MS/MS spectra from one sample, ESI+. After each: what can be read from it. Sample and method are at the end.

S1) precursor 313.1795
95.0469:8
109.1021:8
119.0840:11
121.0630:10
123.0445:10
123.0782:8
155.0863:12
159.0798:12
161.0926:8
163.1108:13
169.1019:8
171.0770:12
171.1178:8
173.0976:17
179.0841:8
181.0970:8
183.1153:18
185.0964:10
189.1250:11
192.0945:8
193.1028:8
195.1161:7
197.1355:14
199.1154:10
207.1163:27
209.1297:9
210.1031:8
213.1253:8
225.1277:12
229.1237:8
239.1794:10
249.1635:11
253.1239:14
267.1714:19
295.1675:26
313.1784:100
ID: Composition C20H25O3+; not identified further. Confidence 0.97. Elutes at 437 s.
Peak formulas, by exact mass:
  109.1021 C8H13+
  119.0840 C9H11+
  121.0630 C8H9O+
  123.0445 C7H7O2+
  155.0863 C12H11+
  159.0798 C11H11O+
  163.1108 C11H15O+
  169.1019 C13H13+
  171.1178 C13H15+
  173.0976 C12H13O+
  179.0841 C14H11+
  183.1153 C14H15+
  185.0964 C13H13O+
  189.1250 C13H17O+
  193.1028 C15H13+
  195.1161 C15H15+
  207.1163 C16H15+
  209.1297 C16H17+
  213.1253 C15H17O+
  225.1277 C16H17O+ (C4H8O2 lost)
  229.1237 C15H17O2+ (C5H8O lost)
  239.1794 C18H23+ (C2H2O3 lost)
  249.1635 C19H21+ (CH2O2 + H2O lost)
  253.1239 C17H17O2+ (C3H8O lost)
  267.1714 C19H23O+ (CH2O2 lost)
  295.1675 C20H23O2+ (H2O lost)
  313.1784 C20H25O3+ (precursor)

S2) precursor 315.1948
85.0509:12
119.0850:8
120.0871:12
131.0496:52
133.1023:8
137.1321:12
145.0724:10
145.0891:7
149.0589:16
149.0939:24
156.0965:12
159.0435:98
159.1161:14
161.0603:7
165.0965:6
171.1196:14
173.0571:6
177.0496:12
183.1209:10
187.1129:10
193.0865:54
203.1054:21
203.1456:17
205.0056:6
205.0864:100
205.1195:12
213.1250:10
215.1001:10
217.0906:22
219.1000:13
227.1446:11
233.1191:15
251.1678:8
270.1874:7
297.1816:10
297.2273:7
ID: The ion is best explained as C20H27O3+. Elutes at 449 s.
Peak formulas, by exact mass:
  119.0850 C9H11+
  131.0496 C9H7O+
  133.1023 C10H13+
  137.1321 C10H17+
  149.0589 C9H9O2+
  149.0939 C10H13O+
  159.0435 C10H7O2+
  159.1161 C12H15+
  161.0603 C10H9O2+
  187.1129 C13H15O+
  193.0865 C11H13O3+
  203.1054 C13H15O2+
  205.0864 C12H13O3+
  205.1195 C13H17O2+
  213.1250 C15H17O+
  219.1000 C13H15O3+ (C7H12 lost)
  227.1446 C16H19O+ (C4H8O2 lost)
  233.1191 C14H17O3+ (C6H10 lost)
  297.1816 C20H25O2+ (H2O lost)

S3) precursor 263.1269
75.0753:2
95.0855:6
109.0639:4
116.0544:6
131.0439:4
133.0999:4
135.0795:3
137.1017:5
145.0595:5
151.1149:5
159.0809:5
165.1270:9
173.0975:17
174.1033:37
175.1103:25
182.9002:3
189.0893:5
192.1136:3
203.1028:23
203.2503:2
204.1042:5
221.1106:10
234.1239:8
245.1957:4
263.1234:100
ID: Unknown. Elutes at 451 s.

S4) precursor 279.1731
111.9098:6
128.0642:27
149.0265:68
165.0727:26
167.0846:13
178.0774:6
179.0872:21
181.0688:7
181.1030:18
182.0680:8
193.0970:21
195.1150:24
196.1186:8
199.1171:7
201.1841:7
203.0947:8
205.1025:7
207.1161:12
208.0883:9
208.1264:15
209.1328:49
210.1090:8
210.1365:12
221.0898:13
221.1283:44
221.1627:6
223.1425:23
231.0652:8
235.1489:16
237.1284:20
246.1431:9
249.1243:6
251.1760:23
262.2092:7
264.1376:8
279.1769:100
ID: Not annotated. Elutes at 463 s.

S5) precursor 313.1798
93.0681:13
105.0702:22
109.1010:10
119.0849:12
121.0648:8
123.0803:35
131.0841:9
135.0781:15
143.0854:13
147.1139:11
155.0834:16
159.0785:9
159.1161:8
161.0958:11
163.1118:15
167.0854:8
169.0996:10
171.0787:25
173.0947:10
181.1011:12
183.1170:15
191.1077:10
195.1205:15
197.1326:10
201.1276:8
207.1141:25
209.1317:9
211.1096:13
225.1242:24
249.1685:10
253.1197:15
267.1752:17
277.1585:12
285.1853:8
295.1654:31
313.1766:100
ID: Tentative composition C20H25O3+. Confidence 0.76. Elutes at 466 s.
Peak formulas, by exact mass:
  93.0681 C7H9+
  105.0702 C8H9+
  109.1010 C8H13+
  119.0849 C9H11+
  121.0648 C8H9O+
  123.0803 C8H11O+
  131.0841 C10H11+
  143.0854 C11H11+
  155.0834 C12H11+
  159.0785 C11H11O+
  159.1161 C12H15+
  161.0958 C11H13O+
  163.1118 C11H15O+
  167.0854 C13H11+
  169.0996 C13H13+
  171.0787 C12H11O+
  173.0947 C12H13O+
  181.1011 C14H13+
  183.1170 C14H15+
  191.1077 C12H15O2+
  197.1326 C15H17+
  201.1276 C14H17O+
  207.1141 C16H15+
  209.1317 C16H17+
  211.1096 C15H15O+
  225.1242 C16H17O+ (C4H8O2 lost)
  253.1197 C17H17O2+ (C3H8O lost)
  267.1752 C19H23O+ (CH2O2 lost)
  277.1585 C20H21O+ (2 H2O lost)
  285.1853 C19H25O2+ (CO lost)
  295.1654 C20H23O2+ (H2O lost)
  313.1766 C20H25O3+ (precursor)

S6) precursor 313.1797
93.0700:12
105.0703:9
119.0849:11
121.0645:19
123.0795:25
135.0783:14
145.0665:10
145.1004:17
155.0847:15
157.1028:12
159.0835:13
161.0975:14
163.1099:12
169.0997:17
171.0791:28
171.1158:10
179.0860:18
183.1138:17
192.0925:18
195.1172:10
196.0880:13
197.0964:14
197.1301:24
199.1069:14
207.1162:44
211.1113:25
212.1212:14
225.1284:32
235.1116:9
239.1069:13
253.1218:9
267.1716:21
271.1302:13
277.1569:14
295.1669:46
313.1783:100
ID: Tentative composition C20H25O3+. Confidence 0.76. Elutes at 468 s.
Peak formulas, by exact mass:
  93.0700 C7H9+
  105.0703 C8H9+
  119.0849 C9H11+
  121.0645 C8H9O+
  123.0795 C8H11O+
  135.0783 C9H11O+
  145.1004 C11H13+
  155.0847 C12H11+
  161.0975 C11H13O+
  163.1099 C11H15O+
  169.0997 C13H13+
  171.0791 C12H11O+
  171.1158 C13H15+
  179.0860 C14H11+
  195.1172 C15H15+
  197.0964 C14H13O+
  197.1301 C15H17+
  207.1162 C16H15+
  211.1113 C15H15O+
  225.1284 C16H17O+ (C4H8O2 lost)
  235.1116 C17H15O+ (C3H10O2 lost)
  239.1069 C16H15O2+ (C4H10O lost)
  253.1218 C17H17O2+ (C3H8O lost)
  267.1716 C19H23O+ (CH2O2 lost)
  271.1302 C17H19O3+ (C3H6 lost)
  277.1569 C20H21O+ (2 H2O lost)
  295.1669 C20H23O2+ (H2O lost)
  313.1783 C20H25O3+ (precursor)

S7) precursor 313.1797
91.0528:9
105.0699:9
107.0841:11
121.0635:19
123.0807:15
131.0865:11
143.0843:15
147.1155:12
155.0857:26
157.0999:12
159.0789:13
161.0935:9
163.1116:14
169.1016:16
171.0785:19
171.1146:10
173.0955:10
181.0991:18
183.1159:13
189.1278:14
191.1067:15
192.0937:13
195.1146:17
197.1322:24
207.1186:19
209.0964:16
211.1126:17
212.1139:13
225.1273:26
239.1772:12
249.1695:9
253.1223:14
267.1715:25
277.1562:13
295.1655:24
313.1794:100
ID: Tentative composition C20H25O3+. Confidence 0.74. Elutes at 468 s.
Peak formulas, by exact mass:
  91.0528 C7H7+
  105.0699 C8H9+
  107.0841 C8H11+
  121.0635 C8H9O+
  123.0807 C8H11O+
  131.0865 C10H11+
  143.0843 C11H11+
  147.1155 C11H15+
  155.0857 C12H11+
  157.0999 C12H13+
  159.0789 C11H11O+
  163.1116 C11H15O+
  169.1016 C13H13+
  171.0785 C12H11O+
  171.1146 C13H15+
  173.0955 C12H13O+
  181.0991 C14H13+
  183.1159 C14H15+
  189.1278 C13H17O+
  191.1067 C12H15O2+
  195.1146 C15H15+
  197.1322 C15H17+
  207.1186 C16H15+
  209.0964 C15H13O+
  211.1126 C15H15O+
  225.1273 C16H17O+ (C4H8O2 lost)
  239.1772 C18H23+ (C2H2O3 lost)
  253.1223 C17H17O2+ (C3H8O lost)
  267.1715 C19H23O+ (CH2O2 lost)
  277.1562 C20H21O+ (2 H2O lost)
  295.1655 C20H23O2+ (H2O lost)
  313.1794 C20H25O3+ (precursor)

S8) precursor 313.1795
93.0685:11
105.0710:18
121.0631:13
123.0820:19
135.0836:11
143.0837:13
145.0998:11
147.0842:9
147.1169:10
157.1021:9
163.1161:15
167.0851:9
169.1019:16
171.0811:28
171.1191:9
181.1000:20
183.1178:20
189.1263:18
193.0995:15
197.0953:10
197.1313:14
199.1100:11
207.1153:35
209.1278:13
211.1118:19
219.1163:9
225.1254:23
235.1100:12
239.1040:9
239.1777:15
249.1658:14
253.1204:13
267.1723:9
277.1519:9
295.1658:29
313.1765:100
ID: Tentative composition C20H25O3+. Confidence 0.76. Elutes at 469 s.
Peak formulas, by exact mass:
  93.0685 C7H9+
  105.0710 C8H9+
  121.0631 C8H9O+
  123.0820 C8H11O+
  143.0837 C11H11+
  145.0998 C11H13+
  147.1169 C11H15+
  157.1021 C12H13+
  167.0851 C13H11+
  169.1019 C13H13+
  171.0811 C12H11O+
  181.1000 C14H13+
  183.1178 C14H15+
  189.1263 C13H17O+
  193.0995 C15H13+
  197.0953 C14H13O+
  197.1313 C15H17+
  199.1100 C14H15O+
  207.1153 C16H15+
  211.1118 C15H15O+
  219.1163 C17H15+ (C3H10O3 lost)
  225.1254 C16H17O+ (C4H8O2 lost)
  235.1100 C17H15O+ (C3H10O2 lost)
  239.1040 C16H15O2+ (C4H10O lost)
  239.1777 C18H23+ (C2H2O3 lost)
  249.1658 C19H21+ (CH2O2 + H2O lost)
  253.1204 C17H17O2+ (C3H8O lost)
  267.1723 C19H23O+ (CH2O2 lost)
  295.1658 C20H23O2+ (H2O lost)
  313.1765 C20H25O3+ (precursor)

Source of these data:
Organism: Euphorbia abdelkuri
MS platform: Maxis II q-TOF
Preparation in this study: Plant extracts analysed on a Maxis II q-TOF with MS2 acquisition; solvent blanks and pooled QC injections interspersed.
Project: Various plant parts
Accession: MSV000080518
